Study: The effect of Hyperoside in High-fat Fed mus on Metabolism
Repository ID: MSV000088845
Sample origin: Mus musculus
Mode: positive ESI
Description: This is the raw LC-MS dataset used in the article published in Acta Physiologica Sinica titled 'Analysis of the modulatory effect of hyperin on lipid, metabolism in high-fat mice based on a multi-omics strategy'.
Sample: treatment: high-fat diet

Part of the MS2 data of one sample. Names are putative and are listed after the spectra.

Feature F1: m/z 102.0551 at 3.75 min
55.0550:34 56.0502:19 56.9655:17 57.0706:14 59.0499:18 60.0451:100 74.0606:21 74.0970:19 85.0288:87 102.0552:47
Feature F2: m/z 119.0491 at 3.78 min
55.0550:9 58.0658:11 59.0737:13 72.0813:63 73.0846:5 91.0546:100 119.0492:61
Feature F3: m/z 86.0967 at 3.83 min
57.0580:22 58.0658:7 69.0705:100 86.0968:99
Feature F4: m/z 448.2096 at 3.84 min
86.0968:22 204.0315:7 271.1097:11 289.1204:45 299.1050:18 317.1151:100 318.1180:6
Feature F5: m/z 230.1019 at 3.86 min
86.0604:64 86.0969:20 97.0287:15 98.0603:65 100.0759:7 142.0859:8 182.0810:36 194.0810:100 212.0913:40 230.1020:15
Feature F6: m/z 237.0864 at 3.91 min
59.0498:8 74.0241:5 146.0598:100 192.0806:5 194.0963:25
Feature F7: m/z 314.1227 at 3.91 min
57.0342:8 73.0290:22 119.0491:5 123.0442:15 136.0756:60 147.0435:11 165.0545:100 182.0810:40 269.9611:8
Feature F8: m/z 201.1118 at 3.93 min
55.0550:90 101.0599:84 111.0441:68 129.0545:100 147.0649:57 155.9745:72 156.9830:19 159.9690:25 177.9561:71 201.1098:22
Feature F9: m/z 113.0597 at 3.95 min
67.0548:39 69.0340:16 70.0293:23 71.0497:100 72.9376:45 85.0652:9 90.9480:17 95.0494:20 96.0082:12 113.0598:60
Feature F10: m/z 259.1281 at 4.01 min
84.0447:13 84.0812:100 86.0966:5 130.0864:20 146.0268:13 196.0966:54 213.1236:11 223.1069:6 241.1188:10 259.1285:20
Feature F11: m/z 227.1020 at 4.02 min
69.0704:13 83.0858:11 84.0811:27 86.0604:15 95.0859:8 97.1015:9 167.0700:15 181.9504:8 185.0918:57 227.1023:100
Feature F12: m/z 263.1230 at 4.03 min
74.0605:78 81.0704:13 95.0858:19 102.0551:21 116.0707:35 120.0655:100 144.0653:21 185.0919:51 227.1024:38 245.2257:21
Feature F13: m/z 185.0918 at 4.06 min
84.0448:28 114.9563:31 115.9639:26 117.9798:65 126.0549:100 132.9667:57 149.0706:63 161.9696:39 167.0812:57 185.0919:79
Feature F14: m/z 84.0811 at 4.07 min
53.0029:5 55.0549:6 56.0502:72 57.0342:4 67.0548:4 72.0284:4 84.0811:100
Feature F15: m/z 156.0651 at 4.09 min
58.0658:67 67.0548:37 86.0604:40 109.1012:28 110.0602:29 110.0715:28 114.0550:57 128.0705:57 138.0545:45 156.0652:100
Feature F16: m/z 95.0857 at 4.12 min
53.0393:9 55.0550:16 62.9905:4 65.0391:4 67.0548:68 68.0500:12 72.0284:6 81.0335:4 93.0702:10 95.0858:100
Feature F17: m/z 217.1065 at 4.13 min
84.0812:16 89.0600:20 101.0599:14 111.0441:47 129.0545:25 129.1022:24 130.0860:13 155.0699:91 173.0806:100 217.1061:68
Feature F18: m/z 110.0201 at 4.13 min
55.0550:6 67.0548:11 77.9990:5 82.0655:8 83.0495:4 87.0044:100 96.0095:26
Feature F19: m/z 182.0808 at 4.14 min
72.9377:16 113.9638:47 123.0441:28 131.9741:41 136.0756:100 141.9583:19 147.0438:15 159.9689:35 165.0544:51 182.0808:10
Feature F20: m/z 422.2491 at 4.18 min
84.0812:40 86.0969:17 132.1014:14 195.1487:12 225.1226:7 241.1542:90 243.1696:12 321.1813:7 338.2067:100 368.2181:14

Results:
F1 (102.0551): The ion is C4H8NO2+. Estimated probability 0.99.
Assigned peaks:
56.0502: C3H6N+ (CH2O2 lost)
59.0499: C3H7O+ (HNCO lost)
60.0451: C2H6NO+ (C2H2O lost)
74.0606: C3H8NO+ (CO lost)
85.0288: C4H5O2+ (NH3 lost)
102.0552: C4H8NO2+ (precursor)
F2 (119.0491): The ion is C8H7O+. May be an in-source fragment.
Assigned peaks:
91.0546: C7H7+ (CO lost)
119.0492: C8H7O+ (precursor)
F3 (86.0967): No confident match or formula.
F4 (448.2096): No confident match or formula.
F5 (230.1019): The ion is C10H16NO5+. Estimated probability 1.00.
Possible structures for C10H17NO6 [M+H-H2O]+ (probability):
0.15 1-[(2,3,4,5-tetrahydroxyoxan-2-yl)methyl]pyrrolidin-2-one, O=C1CCCN1CC1(O)OCC(O)C(O)C1O
0.08 O=C1CCCN1CC1(O)OC(CO)C(O)C1O (in silico)
0.77 none of these
Assigned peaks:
86.0604: C4H8NO+
86.0969: C5H12N+
97.0287: C5H5O2+
98.0603: C5H8NO+
100.0759: C5H10NO+
142.0859: C7H12NO2+ (C3H4O3 lost)
182.0810: C9H12NO3+ (CH4O2 lost)
194.0810: C10H12NO3+ (2 H2O lost)
212.0913: C10H14NO4+ (H2O lost)
230.1020: C10H16NO5+ (precursor)
F6 (237.0864): The ion is C11H13N2O4+. Estimated probability 0.99.
Possible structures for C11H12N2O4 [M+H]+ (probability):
0.17 3-(3-hydroxy-2-oxo-2,3-dihydro-1H-indol-3-yl)-alanine, NC(CC1(O)C(=O)Nc2ccccc21)C(=O)O
0.06 O=C(O)C(Cc1c[nH]c2ccc(O)cc12)NO
0.04 Formylkynurenine, NC(CC(=O)c1ccccc1NC=O)C(=O)O
0.73 none of these
Assigned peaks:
59.0498: C3H7O+
74.0241: C2H4NO2+
146.0598: C9H8NO+ (C2H5NO3 lost)
F7 (314.1227): Ion C14H20NO7+, likely [M+H]+ of C14H19NO7; structure open.
Possible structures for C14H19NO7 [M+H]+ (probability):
0.07 O=C(O)C(Cc1ccc(O)cc1)NC1OC(CO)C(O)C1O (in silico)
0.05 O=C(O)C(Cc1ccc(O)cc1)NC1OCC(O)C(O)C1O (in silico)
0.03 O=C(O)C(Cc1ccc(O)cc1)NCC1(O)OCC(O)C1O (in silico)
0.85 none of these
Assigned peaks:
57.0342: C3H5O+
73.0290: C3H5O2+
119.0491: C8H7O+
123.0442: C7H7O2+
136.0756: C8H10NO+
147.0435: C9H7O2+
165.0545: C9H9O3+
182.0810: C9H12NO3+
F8 (201.1118): The ion is C10H17O4+.
Assigned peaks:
55.0550: C4H7+
101.0599: C5H9O2+
111.0441: C6H7O2+ (C4H10O2 lost)
129.0545: C6H9O3+ (C4H8O lost)
147.0649: C6H11O4+ (C4H6 lost)
201.1098: C10H17O4+ (precursor)
F9 (113.0597): The ion is C6H9O2+. Estimated probability 1.00.
Possible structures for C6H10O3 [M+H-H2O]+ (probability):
0.14 (Hydroxyethyl)methacrylate, C=C(C)C(=O)OCCO
0.86 none of these
Assigned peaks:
67.0548: C5H7+ (CH2O2 lost)
69.0340: C4H5O+ (C2H4O lost)
71.0497: C4H7O+ (C2H2O lost)
85.0652: C5H9O+ (CO lost)
95.0494: C6H7O+ (H2O lost)
113.0598: C6H9O2+ (precursor)
F10 (259.1281): Ion C11H19N2O5+, likely [M+H]+ of C11H18N2O5; structure open. Class: Carboxylic acids and derivatives.
Assigned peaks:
84.0447: C4H6NO+
84.0812: C5H10N+
86.0966: C5H12N+
130.0864: C6H12NO2+
196.0966: C10H14NO3+ (CH5NO2 lost)
213.1236: C10H17N2O3+ (CH2O2 lost)
223.1069: C11H15N2O3+ (2 H2O lost)
241.1188: C11H17N2O4+ (H2O lost)
259.1285: C11H19N2O5+ (precursor)
F11 (227.1020): Ion formula probably C10H15N2O4+.
Assigned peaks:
69.0704: C5H9+
83.0858: C6H11+
84.0811: C5H10N+
86.0604: C4H8NO+
95.0859: C7H11+
97.1015: C7H13+
167.0700: C9H11O3+ (CH4N2O lost)
185.0918: C8H13N2O3+ (C2H2O lost)
227.1023: C10H15N2O4+ (precursor)
F12 (263.1230): Ion C10H19N2O6+, likely [M+H]+ of C10H18N2O6; structure open.
Possible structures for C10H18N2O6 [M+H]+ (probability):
0.11 CC(=O)NC(C(=O)NC(C(=O)O)C(C)O)C(C)O (in silico)
0.89 none of these
Assigned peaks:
74.0605: C3H8NO+
81.0704: C6H9+
95.0858: C7H11+
102.0551: C4H8NO2+
116.0707: C5H10NO2+
120.0655: C4H10NO3+
144.0653: C6H10NO3+
185.0919: C8H13N2O3+ (C2H6O3 lost)
227.1024: C10H15N2O4+ (2 H2O lost)
F13 (185.0918): The ion is C8H13N2O3+.
Assigned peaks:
84.0448: C4H6NO+
126.0549: C6H8NO2+ (C2H5NO lost)
149.0706: C8H9N2O+ (2 H2O lost)
167.0812: C8H11N2O2+ (H2O lost)
185.0919: C8H13N2O3+ (precursor)
F14 (84.0811): Unknown.
F15 (156.0651): The ion is C7H10NO3+. Estimated probability 1.00.
Possible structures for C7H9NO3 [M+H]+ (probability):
0.10 allomethadione, C=CCN1C(=O)OC(C)C1=O
0.03 6a-methyl-1,3,3a,4-tetrahydrofuro[3,4-b]pyrrole-2,6-dione, CC12NC(=O)CC1COC2=O
0.87 none of these
Assigned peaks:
58.0658: C3H8N+ (C4H2O3 lost)
67.0548: C5H7+ (C2H3NO3 lost)
86.0604: C4H8NO+ (C3H2O2 lost)
110.0602: C6H8NO+ (CH2O2 lost)
114.0550: C5H8NO2+ (C2H2O lost)
128.0705: C6H10NO2+ (CO lost)
138.0545: C7H8NO2+ (H2O lost)
156.0652: C7H10NO3+ (precursor)
F16 (95.0857): The ion is C7H11+.
Assigned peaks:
53.0393: C4H5+ (C3H6 lost)
55.0550: C4H7+ (C3H4 lost)
65.0391: C5H5+ (C2H6 lost)
67.0548: C5H7+ (C2H4 lost)
95.0858: C7H11+ (precursor)
F17 (217.1065): Best formula C10H16O5 as [M+H]+; not identified further.
Assigned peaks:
89.0600: C4H9O2+
101.0599: C5H9O2+
111.0441: C6H7O2+
129.0545: C6H9O3+ (C4H8O2 lost)
155.0699: C8H11O3+ (C2H6O2 lost)
173.0806: C8H13O4+ (C2H4O lost)
217.1061: C10H17O5+ (precursor)
F18 (110.0201): Unknown.
F19 (182.0808): The ion is C9H12NO3+. May be an in-source fragment.
Assigned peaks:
123.0441: C7H7O2+ (C2H5NO lost)
136.0756: C8H10NO+ (CH2O2 lost)
147.0438: C9H7O2+ (H2O + NH3 lost)
165.0544: C9H9O3+ (NH3 lost)
182.0808: C9H12NO3+ (precursor)
F20 (422.2491): Ion C18H36N3O8+, likely [M+H]+ of C18H35N3O8; structure open. Estimated probability 0.92.
Assigned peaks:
84.0812: C5H10N+
86.0969: C5H12N+
132.1014: C6H14NO2+
195.1487: C11H19N2O+
225.1226: C11H17N2O3+
241.1542: C12H21N2O3+
243.1696: C12H23N2O3+
321.1813: C17H25N2O4+
338.2067: C17H28N3O4+ (CH8O4 lost)
368.2181: C18H30N3O5+ (3 H2O lost)
